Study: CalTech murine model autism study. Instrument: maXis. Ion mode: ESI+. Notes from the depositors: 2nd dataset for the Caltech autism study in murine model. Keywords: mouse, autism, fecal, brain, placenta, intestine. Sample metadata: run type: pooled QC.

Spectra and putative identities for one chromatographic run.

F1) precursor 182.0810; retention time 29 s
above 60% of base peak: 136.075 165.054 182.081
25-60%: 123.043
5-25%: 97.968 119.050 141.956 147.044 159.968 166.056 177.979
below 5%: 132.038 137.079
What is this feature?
Best structure, with high confidence: Tyrosine, NC(Cc1ccc(O)cc1)C(=O)O (C9H11NO3, [M+H]+). Class: Carboxylic acids and derivatives. Estimated probability 0.92.
Ranked candidates for C9H11NO3 [M+H]+: Tyrosine, NC(Cc1ccc(O)cc1)C(=O)O, p=0.92 | not listed, p=0.08
Peak assignments: 119.050 C8H7O+ | 123.043 C7H7O2+ | 136.075 C8H10NO+ tyrosine immonium | 147.044 C9H7O2+ | 165.054 C9H9O3+ | 182.081 C9H12NO3+ (precursor)

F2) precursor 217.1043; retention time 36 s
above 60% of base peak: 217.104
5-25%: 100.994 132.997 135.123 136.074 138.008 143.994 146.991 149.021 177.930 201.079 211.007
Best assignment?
No annotation.

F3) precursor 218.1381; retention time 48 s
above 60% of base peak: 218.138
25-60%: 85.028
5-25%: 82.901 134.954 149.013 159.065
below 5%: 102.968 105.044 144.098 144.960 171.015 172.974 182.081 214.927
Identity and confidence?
The ion is C10H20NO4+. Estimated probability 0.99.
Peak assignments: 85.028 C4H5O2+ | 159.065 C7H11O4+ | 218.138 C10H20NO4+ (precursor)

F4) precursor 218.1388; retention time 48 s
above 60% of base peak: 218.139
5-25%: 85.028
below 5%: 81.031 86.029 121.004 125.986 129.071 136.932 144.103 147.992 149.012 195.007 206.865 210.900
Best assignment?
The ion is C10H20NO4+. Estimated probability 0.99.
Peak assignments: 85.028 C4H5O2+ | 218.139 C10H20NO4+ (precursor)

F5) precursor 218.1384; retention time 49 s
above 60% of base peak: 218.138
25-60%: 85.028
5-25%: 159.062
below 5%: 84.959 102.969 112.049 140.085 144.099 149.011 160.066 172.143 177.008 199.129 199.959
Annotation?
The ion is C10H20NO4+. Estimated probability 0.99.
Peak assignments: 85.028 C4H5O2+ | 218.138 C10H20NO4+ (precursor)

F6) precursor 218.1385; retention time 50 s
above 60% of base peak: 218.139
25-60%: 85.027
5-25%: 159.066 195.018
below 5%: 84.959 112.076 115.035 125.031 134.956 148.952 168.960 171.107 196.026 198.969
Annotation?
The ion is C10H20NO4+. Estimated probability 0.96.
Peak assignments: 85.027 C4H5O2+ | 112.076 C6H10NO+ | 159.066 C7H11O4+ | 218.139 C10H20NO4+ (precursor)

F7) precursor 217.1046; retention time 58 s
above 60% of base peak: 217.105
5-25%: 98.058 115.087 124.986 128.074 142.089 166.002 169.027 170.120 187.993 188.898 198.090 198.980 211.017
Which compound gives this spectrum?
No confident match or formula.

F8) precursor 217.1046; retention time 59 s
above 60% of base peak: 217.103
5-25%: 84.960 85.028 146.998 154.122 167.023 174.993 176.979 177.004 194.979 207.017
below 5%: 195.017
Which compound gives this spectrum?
Unassigned.

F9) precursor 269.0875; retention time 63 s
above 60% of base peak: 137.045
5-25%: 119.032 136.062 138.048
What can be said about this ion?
Best structure, with high confidence: Inosine, O=c1nc[nH]c2c1ncn2C1OC(CO)C(O)C1O (C10H12N4O5, [M+H]+). Class: Purine nucleosides. Estimated probability 0.90.
Ranked candidates for C10H12N4O5 [M+H]+: Inosine, O=c1nc[nH]c2c1ncn2C1OC(CO)C(O)C1O, p=0.90 | not listed, p=0.10

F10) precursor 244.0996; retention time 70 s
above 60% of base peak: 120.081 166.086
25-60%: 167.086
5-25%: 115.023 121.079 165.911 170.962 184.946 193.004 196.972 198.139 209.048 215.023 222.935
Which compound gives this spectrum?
Not annotated.

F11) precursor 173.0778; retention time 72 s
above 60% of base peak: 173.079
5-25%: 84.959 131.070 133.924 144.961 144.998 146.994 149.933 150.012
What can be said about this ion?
No annotation.

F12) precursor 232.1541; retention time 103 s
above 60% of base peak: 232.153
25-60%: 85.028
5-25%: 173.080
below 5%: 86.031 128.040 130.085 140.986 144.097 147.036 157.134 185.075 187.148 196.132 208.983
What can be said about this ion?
The ion is C11H22NO4+. Class: Fatty Acyls. Estimated probability 1.00.
Peak assignments: 85.028 C4H5O2+ | 130.085 C6H12NO2+ | 173.080 C8H13O4+ | 196.132 C11H18NO2+ | 232.153 C11H22NO4+ (precursor)

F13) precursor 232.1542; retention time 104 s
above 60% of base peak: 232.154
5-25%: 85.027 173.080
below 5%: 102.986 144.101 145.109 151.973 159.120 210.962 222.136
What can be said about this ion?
Level 3: CAR 4:0 | C11H21NO4 | [M+H]+.
Peak assignments: 85.027 C4H5O2+ | 144.101 C7H14NO2+ | 173.080 C8H13O4+ | 232.154 C11H22NO4+ (precursor)

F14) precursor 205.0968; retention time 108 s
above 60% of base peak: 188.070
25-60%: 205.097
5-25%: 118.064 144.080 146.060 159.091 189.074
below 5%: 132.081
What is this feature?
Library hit: Tryptophan; C11H12N2O2; [M+H]+; NC(Cc1c[nH]c2ccccc12)C(=O)O. Alternative with the same formula: O=C(O)CNCc1c[nH]c2ccccc12. (Indoles and derivatives).
Peak assignments: 118.064 C8H8N+ | 132.081 C9H10N+ | 144.080 C10H10N+ | 146.060 C9H8NO+ | 159.091 C10H11N2+ | 188.070 C11H10NO2+ | 205.097 C11H13N2O2+ (precursor)

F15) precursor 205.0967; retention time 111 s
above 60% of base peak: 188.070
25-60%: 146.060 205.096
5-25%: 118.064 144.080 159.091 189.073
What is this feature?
C11H12N2O2, seen as [M+H]+. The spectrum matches Tryptophan, OC(=O)C(N)Cc1c[nH]c2ccccc12 (MSI level 2). Alternative with the same formula: O=C(O)CNCc1c[nH]c2ccccc12. Class: Indoles and derivatives.
Peak assignments: 118.064 C8H8N+ | 144.080 C10H10N+ | 146.060 C9H8NO+ | 159.091 C10H11N2+ | 188.070 C11H10NO2+ | 205.096 C11H13N2O2+ (precursor)

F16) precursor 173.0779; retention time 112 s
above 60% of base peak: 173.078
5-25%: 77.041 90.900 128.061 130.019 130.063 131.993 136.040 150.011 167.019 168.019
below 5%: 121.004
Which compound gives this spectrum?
No annotation.

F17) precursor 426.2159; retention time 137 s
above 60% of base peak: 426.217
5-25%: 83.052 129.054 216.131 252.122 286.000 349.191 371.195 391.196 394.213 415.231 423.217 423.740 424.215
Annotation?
No confident match or formula.

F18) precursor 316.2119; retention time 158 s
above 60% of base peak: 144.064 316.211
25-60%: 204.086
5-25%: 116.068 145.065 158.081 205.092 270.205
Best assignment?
Likely formula C16H29NO5 ([M+H]+, ion C16H30NO5+). Class: Carboxylic acids and derivatives. Estimated probability 0.99.
Peak assignments: 144.064 C6H10NO3+ | 158.081 C7H12NO3+ | 204.086 C8H14NO5+ | 270.205 C15H28NO3+ | 316.211 C16H30NO5+ (precursor)

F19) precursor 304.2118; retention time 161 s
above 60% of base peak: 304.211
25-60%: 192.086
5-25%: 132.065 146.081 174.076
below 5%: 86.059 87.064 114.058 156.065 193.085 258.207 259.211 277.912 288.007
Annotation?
Likely formula C15H29NO5 ([M+H]+, ion C15H30NO5+). Class: Carboxylic acids and derivatives. Estimated probability 0.97.
Peak assignments: 86.059 C4H8NO+ | 132.065 C5H10NO3+ | 146.081 C6H12NO3+ | 156.065 C7H10NO3+ | 174.076 C7H12NO4+ | 192.086 C7H14NO5+ | 258.207 C14H28NO3+ | 304.211 C15H30NO5+ (precursor)

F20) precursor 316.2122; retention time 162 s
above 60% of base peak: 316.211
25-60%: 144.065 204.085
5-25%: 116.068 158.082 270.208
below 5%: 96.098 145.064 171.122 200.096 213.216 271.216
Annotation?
Likely formula C16H29NO5 ([M+H]+, ion C16H30NO5+). Class: Carboxylic acids and derivatives. Estimated probability 0.96.
Peak assignments: 144.065 C6H10NO3+ | 145.064 C10H9O+ | 158.082 C7H12NO3+ | 204.085 C8H14NO5+ | 270.208 C15H28NO3+ | 316.211 C16H30NO5+ (precursor)
